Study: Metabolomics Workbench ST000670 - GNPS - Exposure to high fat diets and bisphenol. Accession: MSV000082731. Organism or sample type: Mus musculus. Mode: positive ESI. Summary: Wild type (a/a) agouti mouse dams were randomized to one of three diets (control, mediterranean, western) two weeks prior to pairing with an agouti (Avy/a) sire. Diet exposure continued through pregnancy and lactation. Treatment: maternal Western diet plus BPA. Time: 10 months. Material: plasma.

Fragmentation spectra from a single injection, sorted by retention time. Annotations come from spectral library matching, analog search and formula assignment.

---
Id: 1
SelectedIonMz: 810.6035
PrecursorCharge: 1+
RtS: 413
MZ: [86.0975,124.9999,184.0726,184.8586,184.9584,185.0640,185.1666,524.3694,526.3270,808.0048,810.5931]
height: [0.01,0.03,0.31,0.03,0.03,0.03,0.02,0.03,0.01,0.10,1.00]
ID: Level 3: PC 38:4 | C46H84NO8P | [M+H]+.
Assigned peaks: 86.0975 C5H12N+; 124.9999 C2H6O4P+; 184.0726 C5H15NO4P+; 524.3694 C26H55NO7P+; 526.3270 C28H49NO6P+; 810.5931 C46H85NO8P+ precursor

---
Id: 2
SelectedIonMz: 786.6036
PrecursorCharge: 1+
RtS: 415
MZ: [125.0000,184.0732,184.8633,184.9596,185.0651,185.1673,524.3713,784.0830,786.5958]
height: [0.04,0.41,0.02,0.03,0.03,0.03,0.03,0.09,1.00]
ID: phosphatidylcholine; PC 36:2; C44H84NO8P; [M+H]+.
Assigned peaks: 125.0000 C2H6O4P+; 184.0732 C5H15NO4P+; 524.3713 C26H55NO7P+; 786.5958 C44H85NO8P+ precursor

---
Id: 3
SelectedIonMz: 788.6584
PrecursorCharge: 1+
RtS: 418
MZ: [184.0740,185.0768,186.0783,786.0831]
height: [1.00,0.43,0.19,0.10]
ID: [M+H]+ of PC O-37:1, C45H90NO7P. Estimated probability 0.94.
Assigned peaks: 184.0740 C5H15NO4P+

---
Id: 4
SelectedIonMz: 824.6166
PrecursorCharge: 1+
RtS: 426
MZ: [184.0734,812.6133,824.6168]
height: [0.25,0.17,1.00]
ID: Likely formula C47H86NO8P ([M+H]+, ion C47H87NO8P+). Class: Glycerophospholipids. Estimated probability 0.99.
Assigned peaks: 184.0734 C5H15NO4P+; 824.6168 C47H87NO8P+ precursor

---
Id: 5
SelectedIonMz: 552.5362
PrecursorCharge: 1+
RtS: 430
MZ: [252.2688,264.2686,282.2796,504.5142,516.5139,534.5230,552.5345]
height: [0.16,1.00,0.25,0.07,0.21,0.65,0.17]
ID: Fragments are those of a ceramide. Mass fits Cer 18:1;O2/17:0, C35H69NO3, as [M+H]+.
Assigned peaks: 252.2688 C17H34N+; 264.2686 C18H34N+; 282.2796 C18H36NO+; 504.5142 C34H66NO+; 516.5139 C35H66NO+; 534.5230 C35H68NO2+; 552.5345 C35H70NO3+ precursor

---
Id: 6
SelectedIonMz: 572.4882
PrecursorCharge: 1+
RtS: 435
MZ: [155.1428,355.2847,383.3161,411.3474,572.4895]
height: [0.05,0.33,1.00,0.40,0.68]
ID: [M+NH4]+ of TG 30:0, C33H62O6 (rule-based lipid annotation).
Assigned peaks: 155.1428 C10H19O+; 355.2847 C21H39O4+; 383.3161 C23H43O4+; 411.3474 C25H47O4+; 572.4895 C33H66NO6+ precursor

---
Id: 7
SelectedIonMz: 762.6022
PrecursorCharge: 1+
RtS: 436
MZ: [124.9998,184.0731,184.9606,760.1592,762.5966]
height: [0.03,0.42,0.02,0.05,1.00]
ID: phosphatidylcholine; PC 34:0; C42H84NO8P; [M+H]+.
Assigned peaks: 124.9998 C2H6O4P+; 184.0731 C5H15NO4P+; 762.5966 C42H85NO8P+ precursor

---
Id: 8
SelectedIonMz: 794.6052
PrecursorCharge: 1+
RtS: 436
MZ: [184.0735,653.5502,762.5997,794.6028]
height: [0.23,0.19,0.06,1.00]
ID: Level 3: PC O-38:5 | C46H84NO7P | [M+H]+. Sum composition; the individual chains are not resolved.
Assigned peaks: 184.0735 C5H15NO4P+; 794.6028 C46H85NO7P+ precursor

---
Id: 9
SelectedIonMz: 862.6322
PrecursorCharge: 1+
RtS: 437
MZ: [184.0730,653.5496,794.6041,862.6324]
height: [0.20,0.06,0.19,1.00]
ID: Lipid: PC 42:6 (C50H88NO8P, [M+H]+).
Assigned peaks: 184.0730 C5H15NO4P+; 794.6041 C46H85NO7P+; 862.6324 C50H89NO8P+ precursor

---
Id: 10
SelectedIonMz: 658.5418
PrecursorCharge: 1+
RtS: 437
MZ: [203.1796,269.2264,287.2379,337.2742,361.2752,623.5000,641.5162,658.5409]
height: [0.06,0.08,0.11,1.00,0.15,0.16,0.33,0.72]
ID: [M+NH4]+ of DG 18:2_20:4, C41H68O5 (rule-based lipid annotation).
Assigned peaks: 203.1796 C15H23+; 269.2264 C20H29+; 287.2379 C20H31O+; 337.2742 C21H37O3+; 361.2752 C23H37O3+; 623.5000 C41H67O4+; 641.5162 C41H69O5+; 658.5409 C41H72NO5+ precursor

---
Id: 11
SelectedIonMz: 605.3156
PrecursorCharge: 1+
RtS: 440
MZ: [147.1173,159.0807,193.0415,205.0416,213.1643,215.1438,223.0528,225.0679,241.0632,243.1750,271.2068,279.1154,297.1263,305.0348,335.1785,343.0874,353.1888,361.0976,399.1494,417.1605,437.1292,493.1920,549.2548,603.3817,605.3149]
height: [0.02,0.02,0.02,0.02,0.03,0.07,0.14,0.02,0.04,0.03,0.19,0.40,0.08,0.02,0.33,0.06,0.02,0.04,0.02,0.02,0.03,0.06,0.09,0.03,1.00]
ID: C33H50O6P2, [M+H]+: Bis (2,4-di-tert-butylphenyl) pentaerythritol diphosphite or an isomer (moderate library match). CC(C)(C)c1ccc(OP2OCC3(CO2)COP(Oc2ccc(C(C)(C)C)cc2C(C)(C)C)OC3)c(C(C)(C)C)c1.
Assigned peaks: 159.0807 C11H11O+; 213.1643 C16H21+; 215.1438 C15H19O+; 243.1750 C17H23O+; 271.2068 C19H27O+; 335.1785 C19H28O3P+; 605.3149 C33H51O6P2+ precursor

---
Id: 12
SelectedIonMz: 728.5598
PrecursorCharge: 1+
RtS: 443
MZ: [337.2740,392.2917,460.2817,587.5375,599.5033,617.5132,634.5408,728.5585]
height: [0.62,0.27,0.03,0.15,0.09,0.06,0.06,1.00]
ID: The ion is C41H79NO7P+. Class: Glycerophospholipids. Estimated probability 0.99.
Assigned peaks: 337.2740 C21H37O3+; 392.2917 C20H43NO4P+; 460.2817 C23H43NO6P+; 587.5375 C39H71O3+; 599.5033 C39H67O4+; 728.5585 C41H79NO7P+ precursor

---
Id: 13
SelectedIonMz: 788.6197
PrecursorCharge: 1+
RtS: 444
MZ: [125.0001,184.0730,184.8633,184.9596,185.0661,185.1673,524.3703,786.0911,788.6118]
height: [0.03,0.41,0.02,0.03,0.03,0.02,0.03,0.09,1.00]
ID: Level 3: PC 36:1 | C44H86NO8P | [M+H]+.
Assigned peaks: 125.0001 C2H6O4P+; 184.0730 C5H15NO4P+; 524.3703 C26H55NO7P+; 788.6118 C44H87NO8P+ precursor

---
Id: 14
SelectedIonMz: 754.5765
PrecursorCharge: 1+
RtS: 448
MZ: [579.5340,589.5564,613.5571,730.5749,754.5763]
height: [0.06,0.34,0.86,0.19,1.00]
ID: The ion is C43H81NO7P+. Class: Glycerophospholipids. Estimated probability 0.96.
Assigned peaks: 579.5340 C37H71O4+; 589.5564 C39H73O3+; 613.5571 C41H73O3+; 754.5763 C43H81NO7P+ precursor

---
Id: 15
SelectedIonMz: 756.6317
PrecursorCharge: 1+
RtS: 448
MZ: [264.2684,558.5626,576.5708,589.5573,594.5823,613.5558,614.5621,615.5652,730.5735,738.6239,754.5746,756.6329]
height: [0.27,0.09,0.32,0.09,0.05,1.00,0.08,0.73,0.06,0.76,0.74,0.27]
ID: [M+H]+ of HexCer 38:1;O2, C44H85NO8. Estimated probability 0.96.
Assigned peaks: 264.2684 C18H34N+; 558.5626 C38H72NO+; 576.5708 C38H74NO2+; 589.5573 C39H73O3+; 594.5823 C38H76NO3+; 613.5558 C41H73O3+; 738.6239 C44H84NO7+; 756.6329 C44H86NO8+ precursor

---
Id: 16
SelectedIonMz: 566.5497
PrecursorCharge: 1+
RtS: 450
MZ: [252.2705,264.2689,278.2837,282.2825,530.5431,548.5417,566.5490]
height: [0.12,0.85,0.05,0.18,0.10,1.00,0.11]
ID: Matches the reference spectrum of Cer 18:1;O2/18:0: C36H71NO3, ion [M+H]+. Compound class: ceramide.
Assigned peaks: 252.2705 C17H34N+; 264.2689 C18H34N+; 548.5417 C36H70NO2+; 566.5490 C36H72NO3+ precursor

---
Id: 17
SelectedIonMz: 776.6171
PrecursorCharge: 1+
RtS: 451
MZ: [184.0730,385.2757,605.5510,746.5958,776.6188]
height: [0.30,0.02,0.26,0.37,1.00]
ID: Level 3: PC 35:0 | C43H86NO8P | [M+H]+.
Assigned peaks: 184.0730 C5H15NO4P+; 385.2757 C25H37O3+; 605.5510 C39H73O4+; 776.6188 C43H87NO8P+ precursor

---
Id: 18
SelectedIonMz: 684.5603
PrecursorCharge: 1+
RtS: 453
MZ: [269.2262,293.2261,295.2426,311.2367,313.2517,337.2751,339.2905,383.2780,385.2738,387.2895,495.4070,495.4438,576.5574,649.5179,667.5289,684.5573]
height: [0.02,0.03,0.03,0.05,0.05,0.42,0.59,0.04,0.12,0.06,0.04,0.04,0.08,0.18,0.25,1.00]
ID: [M+NH4]+ of DG 40:7, C43H70O5 (rule-based lipid annotation).
Assigned peaks: 269.2262 C20H29+; 293.2261 C22H29+; 295.2426 C22H31+; 311.2367 C22H31O+; 313.2517 C22H33O+; 337.2751 C21H37O3+; 339.2905 C21H39O3+; 383.2780 C22H39O5+; 385.2738 C25H37O3+; 387.2895 C25H39O3+; 495.4070 C30H55O5+; 649.5179 C43H69O4+; 667.5289 C43H71O5+; 684.5573 C43H74NO5+ precursor
